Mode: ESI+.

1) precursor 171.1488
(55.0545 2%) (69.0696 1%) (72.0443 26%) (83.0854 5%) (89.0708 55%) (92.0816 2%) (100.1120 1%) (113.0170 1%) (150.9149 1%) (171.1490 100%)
Ion C9H19N2O+, likely [M+H]+ of C9H18N2O; structure open. tR 815 s.
Assigned peaks: m/z 72.0443 C3H6NO+ (C6H13N lost) | m/z 83.0854 C6H11+ (C3H8N2O lost) | m/z 89.0708 C3H9N2O+ (C6H10 lost) | m/z 171.1490 C9H19N2O+ precursor
Ranked candidates for C9H18N2O [M+H]+: 0.28 3-Cyclohexyl-1,1-dimethylurea, CN(C)C(=O)NC1CCCCC1 | 0.72 something else

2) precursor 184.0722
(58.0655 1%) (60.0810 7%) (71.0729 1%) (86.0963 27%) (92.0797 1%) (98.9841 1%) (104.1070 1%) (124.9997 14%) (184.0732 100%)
[M]+ of C5H15NO4P: Phosphocholine, C[N+](C)(C)CCOP(=O)([O-])O. tR 813 s.
Assigned peaks: m/z 60.0810 C3H10N+ protonated trimethylamine | m/z 86.0963 C5H12N+ (H3PO4 lost) | m/z 124.9997 C2H6O4P+ (C3H9N lost) | m/z 184.0732 C5H15NO4P+ precursor
Ranked candidates for C5H14NO4P [M]+: 0.97 Phosphocholine, C[N+](C)(C)CCOP(=O)([O-])O | 0.03 something else

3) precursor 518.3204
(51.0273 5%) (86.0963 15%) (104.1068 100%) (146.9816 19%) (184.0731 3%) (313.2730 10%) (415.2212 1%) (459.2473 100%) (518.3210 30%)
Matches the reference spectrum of LPC 16:0: C24H50NO7P, ion [M+Na]+. (lysophosphatidylcholine). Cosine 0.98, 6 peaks. tR 812 s.
Assigned peaks: m/z 86.0963 C5H12N+ | m/z 104.1068 C5H14NO+ | m/z 146.9816 C2H5NaO4P+ | m/z 313.2730 C19H37O3+ | m/z 415.2212 C19H37NaO6P+ | m/z 459.2473 C21H41NaO7P+ (C3H9N lost) | m/z 518.3210 C24H50NNaO7P+ precursor

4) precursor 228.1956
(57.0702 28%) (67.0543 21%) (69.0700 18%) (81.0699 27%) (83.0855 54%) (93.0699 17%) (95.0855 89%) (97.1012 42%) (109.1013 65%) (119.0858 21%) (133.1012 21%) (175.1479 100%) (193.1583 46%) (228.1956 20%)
Composition C13H26NO2+; not identified further. Class: Fatty Acyls. tR 821 s.
Assigned peaks: m/z 57.0702 C4H9+ | m/z 67.0543 C5H7+ | m/z 69.0700 C5H9+ | m/z 81.0699 C6H9+ | m/z 83.0855 C6H11+ | m/z 93.0699 C7H9+ | m/z 95.0855 C7H11+ | m/z 97.1012 C7H13+ | m/z 109.1013 C8H13+ | m/z 119.0858 C9H11+ | m/z 133.1012 C10H13+ (C3H13NO2 lost) | m/z 175.1479 C13H19+ (2 H2O + NH3 lost) | m/z 193.1583 C13H21O+ (H2O + NH3 lost) | m/z 228.1956 C13H26NO2+ precursor

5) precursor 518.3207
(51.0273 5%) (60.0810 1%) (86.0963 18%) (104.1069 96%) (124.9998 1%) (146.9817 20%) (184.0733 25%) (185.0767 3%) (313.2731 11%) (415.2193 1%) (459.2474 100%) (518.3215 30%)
[M+Na]+ of LPC 16:0, C24H50NO7P; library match, given at the level the spectrum supports. Branching and the place of the chain on the backbone are not determined. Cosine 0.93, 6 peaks. tR 820 s.
Assigned peaks: m/z 86.0963 C5H12N+ | m/z 104.1069 C5H14NO+ | m/z 146.9817 C2H5NaO4P+ | m/z 313.2731 C19H37O3+ | m/z 459.2474 C21H41NaO7P+ (C3H9N lost) | m/z 518.3215 C24H50NNaO7P+ precursor

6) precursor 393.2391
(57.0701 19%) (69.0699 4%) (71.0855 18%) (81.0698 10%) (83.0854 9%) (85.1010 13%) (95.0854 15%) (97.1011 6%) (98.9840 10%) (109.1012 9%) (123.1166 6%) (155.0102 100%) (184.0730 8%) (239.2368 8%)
Composition C19H38O6P+; not identified further. Class: Glycerophospholipids. tR 811 s.
Assigned peaks: m/z 57.0701 C4H9+ | m/z 71.0855 C5H11+ | m/z 81.0698 C6H9+ | m/z 83.0854 C6H11+ | m/z 85.1010 C6H13+ | m/z 95.0854 C7H11+ | m/z 97.1011 C7H13+ | m/z 98.9840 H4O4P+ | m/z 109.1012 C8H13+ | m/z 123.1166 C9H15+ | m/z 155.0102 C3H8O5P+ | m/z 239.2368 C16H31O+
Ranked candidates for C19H37O6P [M+H]+: 0.30 CPA(16:0/0:0), CCCCCCCCCCCCCCCC(=O)OCC1COP(=O)(O)O1 | 0.70 something else

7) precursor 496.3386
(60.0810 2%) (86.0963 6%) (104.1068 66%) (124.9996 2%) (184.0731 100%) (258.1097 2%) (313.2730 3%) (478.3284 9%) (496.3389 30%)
LPC 16:0, C24H50NO7P, [M+H]+; lysophosphatidylcholine by its class-specific fragments. tR 814 s.
Assigned peaks: m/z 86.0963 C5H12N+ | m/z 104.1068 C5H14NO+ | m/z 184.0731 C5H15NO4P+ | m/z 478.3284 C24H49NO6P+ (H2O lost) | m/z 496.3389 C24H51NO7P+ precursor

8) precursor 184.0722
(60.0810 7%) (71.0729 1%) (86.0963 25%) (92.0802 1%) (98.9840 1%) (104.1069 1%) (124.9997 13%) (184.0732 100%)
[M]+ of C5H15NO4P: Phosphocholine, C[N+](C)(C)CCOP(=O)([O-])O. tR 797 s.
Assigned peaks: m/z 60.0810 C3H10N+ protonated trimethylamine | m/z 86.0963 C5H12N+ (H3PO4 lost) | m/z 124.9997 C2H6O4P+ (C3H9N lost) | m/z 184.0732 C5H15NO4P+ precursor
Ranked candidates for C5H14NO4P [M]+: 0.97 Phosphocholine, C[N+](C)(C)CCOP(=O)([O-])O | 0.03 something else

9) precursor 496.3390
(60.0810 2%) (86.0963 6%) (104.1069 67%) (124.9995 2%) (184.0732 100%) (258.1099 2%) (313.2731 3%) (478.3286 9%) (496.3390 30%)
Level 3: LPC 16:0 | C24H50NO7P | [M+H]+. tR 807 s.
Assigned peaks: m/z 86.0963 C5H12N+ | m/z 104.1069 C5H14NO+ | m/z 184.0732 C5H15NO4P+ | m/z 478.3286 C24H49NO6P+ (H2O lost) | m/z 496.3390 C24H51NO7P+ precursor

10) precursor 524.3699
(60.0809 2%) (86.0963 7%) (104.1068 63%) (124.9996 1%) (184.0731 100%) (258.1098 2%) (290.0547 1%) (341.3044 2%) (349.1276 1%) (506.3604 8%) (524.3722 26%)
Lipid: LPC 18:0 (C26H54NO7P, [M+H]+). The spectrum gives chain length, not branching or attachment site. tR 829 s.
Assigned peaks: m/z 86.0963 C5H12N+ | m/z 104.1068 C5H14NO+ | m/z 184.0731 C5H15NO4P+ | m/z 506.3604 C26H53NO6P+ (H2O lost) | m/z 524.3722 C26H55NO7P+ precursor

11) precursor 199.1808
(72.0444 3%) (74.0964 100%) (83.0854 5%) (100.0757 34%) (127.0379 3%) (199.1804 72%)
Ion C11H23N2O+, likely [M+H]+ of C11H22N2O; structure open. Class: Organic carbonic acids and derivatives. tR 795 s.
Assigned peaks: m/z 74.0964 C4H12N+ | m/z 83.0854 C6H11+ | m/z 100.0757 C5H10NO+ (C6H13N lost) | m/z 199.1804 C11H23N2O+ precursor
Ranked candidates for C11H22N2O [M+H]+: 0.20 3-cyclohexyl-1,1-diethylurea, CCN(CC)C(=O)NC1CCCCC1 | 0.80 something else

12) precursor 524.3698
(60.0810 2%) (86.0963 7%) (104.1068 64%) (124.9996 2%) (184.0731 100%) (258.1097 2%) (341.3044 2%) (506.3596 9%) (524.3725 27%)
[M+H]+ of LPC 18:0, C26H54NO7P (rule-based lipid annotation). tR 808 s.
Assigned peaks: m/z 86.0963 C5H12N+ | m/z 104.1068 C5H14NO+ | m/z 184.0731 C5H15NO4P+ | m/z 506.3596 C26H53NO6P+ (H2O lost) | m/z 524.3725 C26H55NO7P+ precursor

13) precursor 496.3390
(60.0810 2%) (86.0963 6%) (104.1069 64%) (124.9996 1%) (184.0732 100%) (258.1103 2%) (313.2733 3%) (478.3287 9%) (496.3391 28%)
[M+H]+ of LPC 16:0, C24H50NO7P (rule-based lipid annotation). tR 821 s.
Assigned peaks: m/z 86.0963 C5H12N+ | m/z 104.1069 C5H14NO+ | m/z 184.0732 C5H15NO4P+ | m/z 478.3287 C24H49NO6P+ (H2O lost) | m/z 496.3391 C24H51NO7P+ precursor

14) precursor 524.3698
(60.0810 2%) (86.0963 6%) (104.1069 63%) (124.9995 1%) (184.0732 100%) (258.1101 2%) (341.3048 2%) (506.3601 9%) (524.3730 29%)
lysophosphatidylcholine; LPC 18:0; C26H54NO7P; [M+H]+. tR 794 s.
Assigned peaks: m/z 86.0963 C5H12N+ | m/z 104.1069 C5H14NO+ | m/z 184.0732 C5H15NO4P+ | m/z 506.3601 C26H53NO6P+ (H2O lost) | m/z 524.3730 C26H55NO7P+ precursor

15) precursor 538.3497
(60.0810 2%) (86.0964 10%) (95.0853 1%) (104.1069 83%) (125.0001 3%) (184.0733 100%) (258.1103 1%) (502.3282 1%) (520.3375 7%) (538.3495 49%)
[M+H]+ of LPC 18:1;O, C26H52NO8P. tR 806 s.
Assigned peaks: m/z 86.0964 C5H12N+ | m/z 104.1069 C5H14NO+ | m/z 184.0733 C5H15NO4P+ | m/z 520.3375 C26H51NO7P+ (H2O lost) | m/z 538.3495 C26H53NO8P+ precursor

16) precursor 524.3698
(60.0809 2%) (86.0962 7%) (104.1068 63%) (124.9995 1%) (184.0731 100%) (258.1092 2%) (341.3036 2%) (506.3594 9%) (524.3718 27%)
Fragments are those of a lysophosphatidylcholine. Mass fits LPC 18:0, C26H54NO7P, as [M+H]+. tR 815 s.
Assigned peaks: m/z 86.0962 C5H12N+ | m/z 104.1068 C5H14NO+ | m/z 184.0731 C5H15NO4P+ | m/z 506.3594 C26H53NO6P+ (H2O lost) | m/z 524.3718 C26H55NO7P+ precursor

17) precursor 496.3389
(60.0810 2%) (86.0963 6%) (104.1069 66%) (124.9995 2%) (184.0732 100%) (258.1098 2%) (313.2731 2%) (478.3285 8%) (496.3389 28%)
Lipid: LPC 16:0 (C24H50NO7P, [M+H]+). The spectrum gives chain length, not branching or attachment site. tR 800 s.
Assigned peaks: m/z 86.0963 C5H12N+ | m/z 104.1069 C5H14NO+ | m/z 184.0732 C5H15NO4P+ | m/z 478.3285 C24H49NO6P+ (H2O lost) | m/z 496.3389 C24H51NO7P+ precursor

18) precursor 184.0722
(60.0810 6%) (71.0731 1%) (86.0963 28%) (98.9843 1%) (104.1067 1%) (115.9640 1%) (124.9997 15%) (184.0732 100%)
Composition C5H15NO4P+; not identified further. May be an in-source fragment. tR 805 s.
Assigned peaks: m/z 60.0810 C3H10N+ | m/z 86.0963 C5H12N+ (H3PO4 lost) | m/z 124.9997 C2H6O4P+ (C3H9N lost) | m/z 184.0732 C5H15NO4P+ precursor

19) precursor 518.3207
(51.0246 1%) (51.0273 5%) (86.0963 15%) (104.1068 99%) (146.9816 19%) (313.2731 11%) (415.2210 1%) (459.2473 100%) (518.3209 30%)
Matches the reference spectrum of LPC 16:0: C24H50NO7P, ion [M+Na]+. The spectrum gives chain length, not branching or attachment site. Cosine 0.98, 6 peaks. tR 798 s.
Assigned peaks: m/z 86.0963 C5H12N+ | m/z 104.1068 C5H14NO+ | m/z 146.9816 C2H5NaO4P+ | m/z 313.2731 C19H37O3+ | m/z 415.2210 C19H37NaO6P+ | m/z 459.2473 C21H41NaO7P+ (C3H9N lost) | m/z 518.3209 C24H50NNaO7P+ precursor

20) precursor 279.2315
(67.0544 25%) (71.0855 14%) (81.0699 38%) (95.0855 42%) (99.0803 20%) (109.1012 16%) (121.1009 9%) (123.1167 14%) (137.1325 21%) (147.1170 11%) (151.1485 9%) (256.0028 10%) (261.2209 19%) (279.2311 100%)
Composition C18H31O2+; not identified further. tR 816 s.
Assigned peaks: m/z 67.0544 C5H7+ | m/z 71.0855 C5H11+ | m/z 81.0699 C6H9+ | m/z 95.0855 C7H11+ | m/z 99.0803 C6H11O+ | m/z 109.1012 C8H13+ | m/z 121.1009 C9H13+ | m/z 123.1167 C9H15+ | m/z 137.1325 C10H17+ | m/z 147.1170 C11H15+ | m/z 151.1485 C11H19+ | m/z 261.2209 C18H29O+ (H2O lost) | m/z 279.2311 C18H31O2+ precursor

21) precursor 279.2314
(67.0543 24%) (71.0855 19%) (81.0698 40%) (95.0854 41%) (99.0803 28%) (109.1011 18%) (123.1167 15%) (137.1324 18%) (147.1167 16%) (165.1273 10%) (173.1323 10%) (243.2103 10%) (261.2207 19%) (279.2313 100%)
Composition C18H31O2+; not identified further. Class: Fatty Acyls. tR 809 s.
Assigned peaks: m/z 67.0543 C5H7+ | m/z 71.0855 C5H11+ | m/z 81.0698 C6H9+ | m/z 95.0854 C7H11+ | m/z 99.0803 C6H11O+ | m/z 109.1011 C8H13+ | m/z 123.1167 C9H15+ | m/z 137.1324 C10H17+ | m/z 147.1167 C11H15+ | m/z 165.1273 C11H17O+ | m/z 243.2103 C18H27+ (2 H2O lost) | m/z 261.2207 C18H29O+ (H2O lost) | m/z 279.2313 C18H31O2+ precursor

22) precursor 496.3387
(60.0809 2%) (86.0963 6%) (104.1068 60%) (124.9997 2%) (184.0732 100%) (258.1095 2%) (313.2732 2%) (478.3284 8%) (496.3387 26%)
Lipid: LPC 16:0 (C24H50NO7P, [M+H]+). tR 828 s.
Assigned peaks: m/z 86.0963 C5H12N+ | m/z 104.1068 C5H14NO+ | m/z 184.0732 C5H15NO4P+ | m/z 478.3284 C24H49NO6P+ (H2O lost) | m/z 496.3387 C24H51NO7P+ precursor

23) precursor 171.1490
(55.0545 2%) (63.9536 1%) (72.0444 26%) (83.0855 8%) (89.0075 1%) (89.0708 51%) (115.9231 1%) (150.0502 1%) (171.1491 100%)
Ion C9H19N2O+, likely [M+H]+ of C9H18N2O; structure open. tR 800 s.
Assigned peaks: m/z 72.0444 C3H6NO+ (C6H13N lost) | m/z 83.0855 C6H11+ (C3H8N2O lost) | m/z 89.0708 C3H9N2O+ (C6H10 lost) | m/z 171.1491 C9H19N2O+ precursor
Ranked candidates for C9H18N2O [M+H]+: 0.28 3-Cyclohexyl-1,1-dimethylurea, CN(C)C(=O)NC1CCCCC1 | 0.72 something else

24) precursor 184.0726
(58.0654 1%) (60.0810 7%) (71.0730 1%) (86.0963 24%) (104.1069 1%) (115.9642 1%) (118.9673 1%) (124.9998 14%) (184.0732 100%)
Composition C5H15NO4P+; not identified further. May be an in-source fragment. tR 827 s.
Assigned peaks: m/z 60.0810 C3H10N+ | m/z 86.0963 C5H12N+ (H3PO4 lost) | m/z 104.1069 C5H14NO+ (HPO3 lost) | m/z 124.9998 C2H6O4P+ (C3H9N lost) | m/z 184.0732 C5H15NO4P+ precursor

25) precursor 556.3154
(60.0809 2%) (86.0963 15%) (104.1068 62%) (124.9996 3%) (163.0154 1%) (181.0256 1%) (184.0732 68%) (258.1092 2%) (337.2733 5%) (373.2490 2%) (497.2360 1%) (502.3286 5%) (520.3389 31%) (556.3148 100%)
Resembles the [M]+ spectrum of LPC 18:1 (m/z 522.3554); the precursor differs by +Cl -H. (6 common, 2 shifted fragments) Ion formula C26H52ClNO7P+. Suggests a chlorinated form. The formula is firmer than the structure. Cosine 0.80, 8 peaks. tR 819 s.
Assigned peaks: m/z 60.0809 C3H10N+ | m/z 86.0963 C5H12N+ | m/z 104.1068 C5H14NO+ | m/z 556.3148 C26H52ClNO7P+ precursor

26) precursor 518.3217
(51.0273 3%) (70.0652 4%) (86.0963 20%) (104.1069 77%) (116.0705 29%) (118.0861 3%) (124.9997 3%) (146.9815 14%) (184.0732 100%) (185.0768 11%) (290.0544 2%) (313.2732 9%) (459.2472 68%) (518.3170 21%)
Composition C24H50NNaO7P+; not identified further. Class: Glycerophospholipids. tR 829 s.
Assigned peaks: m/z 86.0963 C5H12N+ | m/z 104.1069 C5H14NO+ | m/z 116.0705 C5H10NO2+ | m/z 146.9815 C2H5NaO4P+ | m/z 313.2732 C19H37O3+ | m/z 459.2472 C21H41NaO7P+ (C3H9N lost) | m/z 518.3170 C24H50NNaO7P+ precursor

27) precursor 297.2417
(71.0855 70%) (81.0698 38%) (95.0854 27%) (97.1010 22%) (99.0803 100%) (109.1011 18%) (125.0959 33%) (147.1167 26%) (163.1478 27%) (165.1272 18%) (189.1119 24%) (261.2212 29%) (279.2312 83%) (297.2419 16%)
Composition C18H33O3+; not identified further. tR 811 s.
Assigned peaks: m/z 71.0855 C5H11+ | m/z 81.0698 C6H9+ | m/z 95.0854 C7H11+ | m/z 97.1010 C7H13+ | m/z 99.0803 C6H11O+ | m/z 109.1011 C8H13+ | m/z 125.0959 C8H13O+ | m/z 147.1167 C11H15+ | m/z 163.1478 C12H19+ | m/z 165.1272 C11H17O+ | m/z 261.2212 C18H29O+ (2 H2O lost) | m/z 279.2312 C18H31O2+ (H2O lost) | m/z 297.2419 C18H33O3+ precursor

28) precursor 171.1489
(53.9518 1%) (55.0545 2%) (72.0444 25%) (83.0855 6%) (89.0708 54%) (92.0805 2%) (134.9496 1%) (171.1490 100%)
Ion C9H19N2O+, likely [M+H]+ of C9H18N2O; structure open. tR 809 s.
Assigned peaks: m/z 55.0545 C4H7+ | m/z 72.0444 C3H6NO+ (C6H13N lost) | m/z 83.0855 C6H11+ (C3H8N2O lost) | m/z 89.0708 C3H9N2O+ (C6H10 lost) | m/z 171.1490 C9H19N2O+ precursor
Ranked candidates for C9H18N2O [M+H]+: 0.28 3-Cyclohexyl-1,1-dimethylurea, CN(C)C(=O)NC1CCCCC1 | 0.72 something else

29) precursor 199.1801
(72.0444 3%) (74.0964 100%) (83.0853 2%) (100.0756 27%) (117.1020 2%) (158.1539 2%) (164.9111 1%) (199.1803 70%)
Ion C11H23N2O+, likely [M+H]+ of C11H22N2O; structure open. Class: Organic carbonic acids and derivatives. tR 811 s.
Assigned peaks: m/z 74.0964 C4H12N+ | m/z 100.0756 C5H10NO+ (C6H13N lost) | m/z 199.1803 C11H23N2O+ precursor
Ranked candidates for C11H22N2O [M+H]+: 0.20 3-cyclohexyl-1,1-diethylurea, CCN(CC)C(=O)NC1CCCCC1 | 0.80 something else

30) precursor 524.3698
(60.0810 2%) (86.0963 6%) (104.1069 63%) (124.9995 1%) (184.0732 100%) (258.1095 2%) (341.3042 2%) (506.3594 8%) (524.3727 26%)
Level 3: LPC 18:0 | C26H54NO7P | [M+H]+. tR 801 s.
Assigned peaks: m/z 86.0963 C5H12N+ | m/z 104.1069 C5H14NO+ | m/z 184.0732 C5H15NO4P+ | m/z 506.3594 C26H53NO6P+ (H2O lost) | m/z 524.3727 C26H55NO7P+ precursor

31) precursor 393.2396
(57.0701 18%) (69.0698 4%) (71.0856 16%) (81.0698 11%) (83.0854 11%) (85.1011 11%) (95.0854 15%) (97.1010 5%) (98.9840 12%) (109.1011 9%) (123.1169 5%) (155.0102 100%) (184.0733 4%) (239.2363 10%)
Composition C19H38O6P+; not identified further. tR 797 s.
Assigned peaks: m/z 57.0701 C4H9+ | m/z 69.0698 C5H9+ | m/z 71.0856 C5H11+ | m/z 81.0698 C6H9+ | m/z 83.0854 C6H11+ | m/z 85.1011 C6H13+ | m/z 95.0854 C7H11+ | m/z 97.1010 C7H13+ | m/z 98.9840 H4O4P+ | m/z 109.1011 C8H13+ | m/z 123.1169 C9H15+ | m/z 155.0102 C3H8O5P+ | m/z 239.2363 C16H31O+
Ranked candidates for C19H37O6P [M+H]+: 0.30 CPA(16:0/0:0), CCCCCCCCCCCCCCCC(=O)OCC1COP(=O)(O)O1 | 0.70 something else

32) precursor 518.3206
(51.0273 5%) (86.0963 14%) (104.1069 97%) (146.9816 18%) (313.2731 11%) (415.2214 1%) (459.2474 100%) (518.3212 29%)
[M+Na]+ of LPC 16:0, C24H50NO7P; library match, given at the level the spectrum supports. The spectrum gives chain length, not branching or attachment site. (lysophosphatidylcholine). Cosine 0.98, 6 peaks. tR 805 s.
Assigned peaks: m/z 86.0963 C5H12N+ | m/z 104.1069 C5H14NO+ | m/z 146.9816 C2H5NaO4P+ | m/z 313.2731 C19H37O3+ | m/z 415.2214 C19H37NaO6P+ | m/z 459.2474 C21H41NaO7P+ (C3H9N lost) | m/z 518.3212 C24H50NNaO7P+ precursor

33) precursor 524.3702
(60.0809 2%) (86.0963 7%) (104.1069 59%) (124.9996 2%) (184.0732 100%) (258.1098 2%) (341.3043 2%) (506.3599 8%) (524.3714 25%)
Lipid: LPC 18:0 (C26H54NO7P, [M+H]+). tR 822 s.
Assigned peaks: m/z 86.0963 C5H12N+ | m/z 104.1069 C5H14NO+ | m/z 184.0732 C5H15NO4P+ | m/z 506.3599 C26H53NO6P+ (H2O lost) | m/z 524.3714 C26H55NO7P+ precursor

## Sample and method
Species: Homo sapiens
Preparation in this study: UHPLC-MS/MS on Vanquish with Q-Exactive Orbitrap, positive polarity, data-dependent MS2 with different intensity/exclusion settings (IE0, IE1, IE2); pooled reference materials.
Material: plasma
Method: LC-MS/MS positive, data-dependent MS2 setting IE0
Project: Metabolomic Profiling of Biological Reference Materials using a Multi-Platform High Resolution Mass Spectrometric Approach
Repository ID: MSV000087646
